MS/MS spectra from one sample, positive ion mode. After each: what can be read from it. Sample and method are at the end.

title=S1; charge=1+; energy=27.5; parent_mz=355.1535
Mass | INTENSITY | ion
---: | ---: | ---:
59.0499 | 4 | 
67.0549 | 3 | 
68.9977 | 3 | 
79.0547 | 6 | C6H7+
81.0705 | 3 | 
95.0861 | 3 | 
97.0651 | 6 | C6H9O+
105.0701 | 3 | 
107.0492 | 3 | 
109.0649 | 6 | C7H9O+
135.0801 | 3 | 
137.0596 | 100 | C8H9O2+
147.0439 | 12 | C9H7O2+
163.0752 | 72 | C10H11O2+
175.0752 | 5 | C11H11O2+
177.0910 | 5 | C11H13O2+
179.0702 | 4 | 
189.0904 | 4 | 
201.0546 | 4 | C12H9O3+
205.0856 | 22 | C12H13O3+
313.1422 | 4 | C19H21O4+ (C2H2O lost)
355.1541 | 11 | C21H23O5+ (precursor)
$$$$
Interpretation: Ion C21H23O5+, likely [M+H]+ of C21H22O5; structure open. Confidence 0.71.

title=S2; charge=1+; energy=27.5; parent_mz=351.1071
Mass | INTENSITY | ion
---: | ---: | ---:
57.0344 | 15 | C3H5O+
97.0288 | 17 | C5H5O2+
114.0553 | 13 | 
145.0283 | 26 | C9H5O2+
146.0316 | 24 | 
160.0519 | 13 | C10H8O2+•
161.0597 | 50 | C10H9O2+
167.0854 | 13 | C13H11+
175.0757 | 16 | C11H11O2+
177.0543 | 48 | C10H9O3+
178.0576 | 41 | 
187.0751 | 88 | C12H11O2+
189.0907 | 33 | C12H13O2+
195.0810 | 17 | C14H11O+
199.0758 | 21 | C13H11O2+
201.0915 | 13 | C13H13O2+
205.0858 | 28 | C12H13O3+
213.0547 | 18 | C13H9O3+
213.0905 | 23 | C14H13O2+
217.0858 | 96 | C13H13O3+
223.0754 | 14 | C15H11O2+
225.0909 | 18 | C15H13O2+
227.0696 | 16 | C14H11O3+
231.0642 | 17 | C13H11O4+
241.0855 | 91 | C15H13O3+
245.0808 | 27 | C14H13O4+
259.0963 | 20 | C15H15O4+ (C2H4O4 lost)
261.1127 | 13 | C15H17O4+ (C2H2O4 lost)
269.0808 | 30 | C16H13O4+ (CH6O4 lost)
271.0964 | 18 | C16H15O4+ (CH4O4 lost)
287.0910 | 100 | C16H15O5+ (CH2O2 + H2O lost)
297.0760 | 17 | C17H13O5+ (3 H2O lost)
305.1018 | 28 | C16H17O6+ (CH2O2 lost)
315.0850 | 42 | 
333.0966 | 25 | C17H17O7+ (H2O lost)
351.1104 | 26 | C17H19O8+ (precursor)
$$$$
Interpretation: The ion is C17H19O8+. Confidence 1.00.

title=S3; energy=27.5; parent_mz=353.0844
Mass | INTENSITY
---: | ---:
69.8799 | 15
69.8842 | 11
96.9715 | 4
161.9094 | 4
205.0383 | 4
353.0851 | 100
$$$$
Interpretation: Unassigned.

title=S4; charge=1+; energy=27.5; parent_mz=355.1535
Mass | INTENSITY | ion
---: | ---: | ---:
59.0499 | 5 | C3H7O+
79.0549 | 4 | C6H7+
81.0704 | 3 | 
107.0494 | 3 | 
109.0651 | 6 | C7H9O+
135.0802 | 3 | 
137.0596 | 100 | C8H9O2+
147.0439 | 9 | C9H7O2+
163.0752 | 77 | C10H11O2+
175.0752 | 4 | 
177.0909 | 6 | C11H13O2+
179.0701 | 4 | 
189.0908 | 4 | 
205.0857 | 26 | C12H13O3+
313.1427 | 5 | C19H21O4+ (C2H2O lost)
337.1428 | 3 | 
355.1530 | 10 | C21H23O5+ (precursor)
$$$$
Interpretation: Ion C21H23O5+, likely [M+H]+ of C21H22O5; structure open. Confidence 0.72.

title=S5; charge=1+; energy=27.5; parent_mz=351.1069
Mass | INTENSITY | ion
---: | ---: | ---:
57.0342 | 7 | C3H5O+
143.0854 | 7 | C11H11+
161.0593 | 6 | C10H9O2+
167.0851 | 13 | C13H11+
171.0799 | 7 | C12H11O+
175.0754 | 8 | C11H11O2+
179.0853 | 8 | C14H11+
181.0639 | 8 | C13H9O+
189.0907 | 9 | C12H13O2+
195.0803 | 15 | C14H11O+
197.0596 | 8 | C13H9O2+
197.0962 | 10 | C14H13O+
199.0752 | 13 | C13H11O2+
203.0702 | 9 | C12H11O3+
210.0679 | 6 | 
213.0548 | 19 | C13H9O3+
213.0907 | 20 | C14H13O2+
215.0697 | 9 | C13H11O3+
217.0856 | 41 | C13H13O3+
223.0752 | 13 | C15H11O2+
225.0907 | 19 | C15H13O2+
226.0622 | 11 | C14H10O3+•
227.0699 | 13 | C14H11O3+
228.0768 | 6 | 
241.0856 | 83 | C15H13O3+
251.0703 | 9 | C16H11O3+
253.0857 | 13 | C16H13O3+ (CH6O5 lost)
259.0964 | 6 | C15H15O4+ (C2H4O4 lost)
269.0803 | 27 | C16H13O4+ (CH6O4 lost)
271.0961 | 9 | C16H15O4+ (CH4O4 lost)
287.0911 | 100 | C16H15O5+ (CH2O2 + H2O lost)
297.0753 | 24 | C17H13O5+ (3 H2O lost)
305.1010 | 8 | C16H17O6+ (CH2O2 lost)
315.0861 | 38 | C17H15O6+ (2 H2O lost)
333.0958 | 9 | C17H17O7+ (H2O lost)
351.1075 | 7 | C17H19O8+ (precursor)
$$$$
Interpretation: The ion is C17H19O8+. Confidence 1.00.

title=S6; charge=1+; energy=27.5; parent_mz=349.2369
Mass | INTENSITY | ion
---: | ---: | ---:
55.0186 | 17 | C3H3O+
55.0550 | 44 | C4H7+
57.0343 | 27 | C3H5O+
67.0549 | 57 | C5H7+
69.0706 | 30 | C5H9+
79.0548 | 100 | C6H7+
81.0704 | 53 | C6H9+
83.0861 | 17 | C6H11+
91.0547 | 69 | C7H7+
93.0703 | 56 | C7H9+
95.0495 | 13 | C6H7O+
95.0859 | 30 | C7H11+
97.0652 | 23 | C6H9O+
97.1015 | 15 | C7H13+
105.0702 | 86 | C8H9+
107.0494 | 28 | C7H7O+
107.0858 | 96 | C8H11+
109.1015 | 20 | C8H13+
117.0700 | 23 | C9H9+
119.0856 | 44 | C9H11+
121.1012 | 17 | C9H13+
125.0963 | 17 | C8H13O+
131.0854 | 32 | C10H11+
133.1011 | 39 | C10H13+
135.1165 | 13 | C10H15+
145.1010 | 72 | C11H13+
147.1167 | 36 | C11H15+
149.0958 | 30 | C10H13O+
159.1167 | 29 | C12H15+
171.1167 | 16 | C13H15+
177.0548 | 13 | C10H9O3+
189.1120 | 12 | C9H17O4+
239.1788 | 14 | C18H23+
257.1897 | 43 | C18H25O+ (C3H8O3 lost)
275.2001 | 65 | C18H27O2+ (C3H6O2 lost)
349.2376 | 65 | C21H33O4+ (precursor)
$$$$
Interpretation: The ion is C21H33O4+. Confidence 1.00.
Ranked candidates for C21H34O5 [M+H-H2O]+: CCC=CCC1C(=O)C=CC1CCCCCCCC(=O)OCC(O)CO: 0.38; none of these: 0.62

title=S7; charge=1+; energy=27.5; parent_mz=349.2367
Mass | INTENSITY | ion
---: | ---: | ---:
55.0187 | 23 | C3H3O+
55.0550 | 40 | C4H7+
57.0343 | 25 | C3H5O+
67.0549 | 68 | C5H7+
69.0706 | 49 | C5H9+
79.0548 | 100 | C6H7+
81.0704 | 68 | C6H9+
83.0860 | 16 | C6H11+
91.0547 | 77 | C7H7+
93.0703 | 62 | C7H9+
95.0496 | 17 | C6H7O+
95.0859 | 41 | C7H11+
97.0651 | 35 | C6H9O+
97.1015 | 14 | C7H13+
105.0701 | 89 | C8H9+
107.0495 | 22 | C7H7O+
107.0858 | 90 | C8H11+
109.1015 | 23 | C8H13+
117.0701 | 25 | C9H9+
119.0856 | 47 | C9H11+
121.1011 | 23 | C9H13+
131.0854 | 43 | C10H11+
133.1011 | 55 | C10H13+
135.1167 | 16 | C10H15+
145.1010 | 74 | C11H13+
147.1166 | 38 | C11H15+
149.0959 | 28 | C10H13O+
159.1167 | 28 | C12H15+
163.1115 | 17 | C11H15O+
171.1161 | 12 | C13H15+
173.1315 | 11 | C13H17+
177.0543 | 12 | C10H9O3+
239.1792 | 16 | C18H23+
257.1897 | 51 | C18H25O+ (C3H8O3 lost)
275.2001 | 99 | C18H27O2+ (C3H6O2 lost)
349.2383 | 78 | C21H33O4+ (precursor)
$$$$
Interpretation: The ion is C21H33O4+. Confidence 1.00.
Ranked candidates for C21H34O5 [M+H-H2O]+: CCC=CCC1C(=O)C=CC1CCCCCCCC(=O)OCC(O)CO: 0.38; none of these: 0.62

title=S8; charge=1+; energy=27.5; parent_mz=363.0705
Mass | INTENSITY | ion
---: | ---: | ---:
155.0489 | 4 | 
160.0519 | 3 | 
183.0440 | 3 | 
202.0255 | 4 | 
214.0255 | 3 | 
216.0414 | 26 | C12H8O4+•
217.0490 | 4 | 
227.0334 | 14 | C13H7O4+
229.0491 | 9 | C13H9O4+
231.0648 | 9 | C13H11O4+
242.0206 | 7 | 
244.0365 | 14 | C13H8O5+•
255.0285 | 22 | 
257.0442 | 7 | C14H9O5+
259.0598 | 56 | C14H11O5+
270.0154 | 14 | 
285.0388 | 11 | C15H9O6+ (C2H6O3 lost)
287.0545 | 80 | C15H11O6+ (C2H4O3 lost)
313.0338 | 100 | C16H9O7+ (CH6O2 lost)
314.0372 | 5 | 
319.0807 | 7 | C16H15O7+ (CO2 lost)
331.0443 | 44 | C16H11O8+ (CH4O lost)
363.0703 | 7 | C17H15O9+ (precursor)
$$$$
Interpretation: Ion C17H15O9+, likely [M+H]+ of C17H14O9; structure open. Confidence 0.96.

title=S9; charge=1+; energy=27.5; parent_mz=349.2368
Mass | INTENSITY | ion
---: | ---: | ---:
55.0187 | 7 | C3H3O+
55.0550 | 19 | C4H7+
56.9656 | 7 | 
57.0343 | 19 | C3H5O+
67.0549 | 40 | C5H7+
69.0706 | 24 | C5H9+
79.0548 | 34 | C6H7+
81.0704 | 47 | C6H9+
83.0497 | 10 | C5H7O+
91.0547 | 33 | C7H7+
93.0703 | 41 | C7H9+
95.0495 | 12 | C6H7O+
95.0859 | 28 | C7H11+
105.0701 | 37 | C8H9+
107.0494 | 13 | C7H7O+
107.0858 | 27 | C8H11+
109.0650 | 15 | C7H9O+
109.1014 | 12 | C8H13+
117.0700 | 12 | C9H9+
119.0856 | 20 | C9H11+
121.0648 | 15 | C8H9O+
121.1013 | 12 | C9H13+
131.0855 | 23 | C10H11+
133.1011 | 22 | C10H13+
135.0802 | 8 | C9H11O+
135.1167 | 7 | C10H15+
145.1011 | 20 | C11H13+
147.1167 | 14 | C11H15+
149.0961 | 8 | C10H13O+
151.1116 | 8 | C10H15O+
159.1167 | 11 | C12H15+
163.1116 | 8 | C11H15O+
257.1898 | 18 | C18H25O+ (C3H8O3 lost)
275.2002 | 100 | C18H27O2+ (C3H6O2 lost)
293.2103 | 7 | C18H29O3+ (C3H4O lost)
349.2369 | 32 | C21H33O4+ (precursor)
$$$$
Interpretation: The ion is C21H33O4+. Confidence 1.00.
Ranked candidates for C21H34O5 [M+H-H2O]+: CCC=CCC1C(=O)C=CC1CCCCCCCC(=O)OCC(O)CO: 0.38; none of these: 0.62

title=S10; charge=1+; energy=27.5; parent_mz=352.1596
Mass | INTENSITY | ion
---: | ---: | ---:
57.0706 | 4 | 
59.0499 | 4 | 
70.0298 | 3 | 
71.0381 | 7 | 
72.0450 | 10 | C3H6NO+
85.0653 | 7 | C5H9O+
90.0554 | 63 | C3H8NO2+
95.0496 | 4 | C6H7O+
98.0241 | 9 | C4H4NO2+
113.0600 | 4 | C6H9O2+
116.0344 | 9 | C4H6NO3+
124.0759 | 9 | C7H10NO+
142.0861 | 6 | C7H12NO2+
177.0541 | 5 | C10H9O3+
184.0966 | 9 | C9H14NO3+
202.1073 | 19 | C9H16NO4+
220.1178 | 100 | C9H18NO5+
$$$$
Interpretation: Ion C14H26NO9+, likely [M+H]+ of C14H25NO9; structure open. Confidence 0.99.

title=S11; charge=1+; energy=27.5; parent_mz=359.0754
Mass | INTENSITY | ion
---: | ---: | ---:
68.9978 | 16 | C3HO2+
81.0704 | 4 | C6H9+
97.0651 | 7 | C6H9O+
105.0700 | 4 | C8H9+
135.0439 | 5 | C8H7O2+
139.0023 | 9 | 
147.0441 | 4 | C9H7O2+
161.0595 | 4 | 
162.0674 | 5 | 
163.0388 | 9 | C9H7O3+
165.0904 | 4 | 
177.0548 | 4 | C10H9O3+
178.0624 | 13 | C10H10O3+•
179.0703 | 5 | C10H11O3+
191.0336 | 10 | C10H7O4+
191.0701 | 4 | C11H11O3+
205.0490 | 4 | 
206.0572 | 4 | 
229.0497 | 4 | 
231.0284 | 9 | C12H7O5+
246.0519 | 18 | C13H10O5+•
259.0234 | 9 | C13H7O6+
270.0524 | 4 | 
274.0467 | 32 | C14H10O6+•
277.0345 | 4 | C13H9O7+ (C5H6O lost)
284.0301 | 4 | 
285.0388 | 4 | C15H9O6+ (C3H6O2 lost)
292.0574 | 7 | 
301.0333 | 6 | C15H9O7+ (C3H6O lost)
316.0576 | 17 | C16H12O7+•
327.0498 | 16 | C17H11O7+ (CH4O lost)
329.0637 | 6 | 
331.0806 | 91 | C17H15O7+ (CO lost)
341.1385 | 4 | 
344.0517 | 4 | 
359.0753 | 100 | C18H15O8+ (precursor)
$$$$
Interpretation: Ion C18H15O8+, likely [M+H]+ of C18H14O8; structure open. Confidence 0.84.
Ranked candidates for C18H14O8 [M+H]+: 5-Hydroxy-7,2',4'-trimethoxy-3',6'-diketoflavone, COC1=CC(=O)C(c2cc(=O)c3c(O)cc(OC)cc3o2)=C(OC)C1=O: 0.08; COc1ccc(-c2oc3cc(O)c(C=O)c(O)c3c(=O)c2OC)cc1O: 0.06; none of these: 0.86

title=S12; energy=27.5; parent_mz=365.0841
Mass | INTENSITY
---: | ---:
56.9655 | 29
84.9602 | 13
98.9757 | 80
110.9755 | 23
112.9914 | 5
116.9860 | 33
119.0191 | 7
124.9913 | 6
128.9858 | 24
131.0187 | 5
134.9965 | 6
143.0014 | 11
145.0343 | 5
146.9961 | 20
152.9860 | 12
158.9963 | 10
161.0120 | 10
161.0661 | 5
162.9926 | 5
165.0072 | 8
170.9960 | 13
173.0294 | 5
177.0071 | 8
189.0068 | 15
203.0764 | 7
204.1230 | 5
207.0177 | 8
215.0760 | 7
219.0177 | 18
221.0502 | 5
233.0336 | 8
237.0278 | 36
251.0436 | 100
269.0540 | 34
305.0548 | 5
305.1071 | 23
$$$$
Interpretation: Not annotated.

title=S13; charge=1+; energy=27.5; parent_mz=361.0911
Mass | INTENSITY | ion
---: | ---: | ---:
149.0233 | 5 | C8H5O3+
157.0645 | 3 | C11H9O+
163.0387 | 4 | C9H7O3+
164.0469 | 6 | C9H8O3+•
167.0703 | 6 | C9H11O3+
177.0543 | 3 | C10H9O3+
178.0624 | 8 | C10H10O3+•
179.0700 | 5 | C10H11O3+
182.0206 | 3 | C8H6O5+•
183.0289 | 8 | C8H7O5+
185.0078 | 3 | C7H5O6+
185.0596 | 3 | C12H9O2+
186.0156 | 4 | C7H6O6+•
193.0495 | 3 | C10H9O4+
199.0380 | 3 | C12H7O3+
213.0548 | 3 | C13H9O3+
231.0649 | 5 | C13H11O4+
241.0490 | 4 | C14H9O4+
257.0445 | 4 | C14H9O5+
259.0593 | 3 | C14H11O5+
261.0394 | 3 | C13H9O6+
285.0388 | 3 | C15H9O6+ (C3H8O2 lost)
287.0547 | 4 | C15H11O6+ (C3H6O2 lost)
301.0701 | 4 | C16H13O6+ (C2H4O2 lost)
303.0492 | 5 | C15H11O7+ (C3H6O lost)
305.1013 | 4 | C16H17O6+ (C2O2 lost)
313.0332 | 4 | C16H9O7+ (C2H8O lost)
315.0491 | 4 | C16H11O7+ (C2H6O lost)
316.0570 | 10 | C16H12O7+•
317.1015 | 27 | C17H17O6+ (CO2 lost)
328.0562 | 4 | 
331.0444 | 24 | C16H11O8+ (C2H6 lost)
333.0963 | 11 | C17H17O7+ (CO lost)
343.0812 | 8 | C18H15O7+ (H2O lost)
346.0677 | 15 | C17H14O8+•
361.0912 | 100 | C18H17O8+ (precursor)
$$$$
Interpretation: Ion C18H17O8+, likely [M+H]+ of C18H16O8; structure open. Confidence 0.96.

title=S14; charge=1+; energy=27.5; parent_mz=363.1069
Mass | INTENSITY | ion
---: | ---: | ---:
69.0342 | 48 | C4H5O+
81.0340 | 19 | C5H5O+
97.0286 | 15 | C5H5O2+
131.0489 | 19 | C9H7O+
147.0438 | 24 | C9H7O2+
152.0616 | 26 | C12H8+•
153.0695 | 15 | C12H9+
155.0852 | 17 | C12H11+
161.0593 | 15 | C10H9O2+
165.0698 | 33 | C13H9+
167.0853 | 68 | C13H11+
174.0674 | 35 | C11H10O2+•
175.0754 | 38 | C11H11O2+
181.0643 | 19 | C13H9O+
183.0799 | 20 | C13H11O+
193.0648 | 17 | C14H9O+
195.0804 | 100 | C14H11O+
199.0749 | 32 | C13H11O2+
211.0751 | 73 | C14H11O2+
213.0906 | 69 | C14H13O2+
215.0339 | 13 | C12H7O4+
221.0596 | 14 | C15H9O2+
223.0752 | 25 | C15H11O2+
225.0546 | 14 | C14H9O3+
229.0856 | 16 | C14H13O3+
234.0881 | 41 | C13H14O4+•
239.0699 | 81 | C15H11O3+
241.0854 | 98 | C15H13O3+
243.0645 | 22 | C14H11O4+
257.0812 | 45 | C15H13O4+
267.0647 | 52 | C16H11O4+ (C2H8O4 lost)
285.0750 | 97 | C16H13O5+ (C2H6O3 lost)
299.0908 | 34 | C17H15O5+ (CH2O2 + H2O lost)
313.0699 | 94 | C17H13O6+ (CH6O2 lost)
318.1410 | 30 | 
331.0810 | 16 | C17H15O7+ (CH4O lost)
$$$$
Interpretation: Ion C18H19O8+, likely [M+H]+ of C18H18O8; structure open. Confidence 0.92.

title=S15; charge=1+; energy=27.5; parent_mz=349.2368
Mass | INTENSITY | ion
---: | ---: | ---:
53.0394 | 10 | C4H5+
55.0187 | 14 | C3H3O+
55.0550 | 44 | C4H7+
57.0343 | 23 | C3H5O+
67.0549 | 74 | C5H7+
69.0706 | 33 | C5H9+
79.0548 | 100 | C6H7+
81.0341 | 10 | C5H5O+
81.0704 | 69 | C6H9+
83.0496 | 25 | C5H7O+
83.0860 | 13 | C6H11+
91.0547 | 62 | C7H7+
93.0703 | 70 | C7H9+
95.0496 | 16 | C6H7O+
95.0860 | 36 | C7H11+
97.0652 | 12 | C6H9O+
97.1015 | 13 | C7H13+
105.0701 | 61 | C8H9+
107.0493 | 27 | C7H7O+
107.0857 | 58 | C8H11+
109.0650 | 9 | C7H9O+
109.1014 | 24 | C8H13+
117.0701 | 24 | C9H9+
119.0856 | 46 | C9H11+
121.1012 | 24 | C9H13+
125.0962 | 12 | C8H13O+
131.0854 | 26 | C10H11+
133.1011 | 41 | C10H13+
135.1169 | 11 | C10H15+
145.1009 | 22 | C11H13+
147.1166 | 21 | C11H15+
149.0960 | 42 | C10H13O+
159.1166 | 16 | C12H15+
257.1894 | 11 | C18H25O+ (C3H8O3 lost)
275.2002 | 51 | C18H27O2+ (C3H6O2 lost)
349.2367 | 39 | C21H33O4+ (precursor)
$$$$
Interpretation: The ion is C21H33O4+. Confidence 1.00.
Ranked candidates for C21H34O5 [M+H-H2O]+: CCC=CCC1C(=O)C=CC1CCCCCCCC(=O)OCC(O)CO: 0.38; none of these: 0.62

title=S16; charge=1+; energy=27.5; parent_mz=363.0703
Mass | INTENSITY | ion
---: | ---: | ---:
63.0236 | 4 | C5H3+
81.0342 | 5 | C5H5O+
187.0388 | 11 | C11H7O3+
215.0336 | 100 | C12H7O4+
216.0380 | 5 | 
243.0287 | 17 | C13H7O5+
247.0601 | 4 | 
271.0234 | 50 | 
272.0263 | 3 | 
299.0183 | 83 | 
300.0217 | 4 | 
303.0500 | 6 | C15H11O7+ (C2H4O2 lost)
313.0338 | 13 | C16H9O7+ (CH6O2 lost)
331.0445 | 11 | C16H11O8+ (CH4O lost)
345.0603 | 9 | C17H13O8+ (H2O lost)
$$$$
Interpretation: The ion is C17H15O9+. Confidence 0.96.

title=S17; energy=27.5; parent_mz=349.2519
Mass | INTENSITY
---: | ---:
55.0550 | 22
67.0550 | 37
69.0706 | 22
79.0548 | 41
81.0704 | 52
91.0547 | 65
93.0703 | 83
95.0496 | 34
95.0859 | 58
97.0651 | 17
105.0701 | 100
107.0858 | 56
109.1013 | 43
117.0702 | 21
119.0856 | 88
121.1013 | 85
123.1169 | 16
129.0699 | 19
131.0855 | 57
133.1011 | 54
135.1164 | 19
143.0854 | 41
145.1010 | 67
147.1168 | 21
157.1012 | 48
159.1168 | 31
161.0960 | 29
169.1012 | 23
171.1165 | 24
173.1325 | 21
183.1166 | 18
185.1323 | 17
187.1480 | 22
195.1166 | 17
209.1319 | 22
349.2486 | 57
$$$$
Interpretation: No confident match or formula.

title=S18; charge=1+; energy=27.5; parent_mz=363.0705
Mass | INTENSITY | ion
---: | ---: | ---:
63.0237 | 5 | C5H3+
187.0387 | 10 | C11H7O3+
215.0337 | 100 | C12H7O4+
216.0377 | 5 | 
243.0287 | 16 | C13H7O5+
271.0234 | 50 | 
299.0182 | 85 | 
300.0214 | 5 | 
303.0498 | 4 | C15H11O7+ (C2H4O2 lost)
313.0341 | 7 | C16H9O7+ (CH6O2 lost)
331.0446 | 11 | C16H11O8+ (CH4O lost)
$$$$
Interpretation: Ion C17H15O9+, likely [M+H]+ of C17H14O9; structure open. Confidence 0.89.
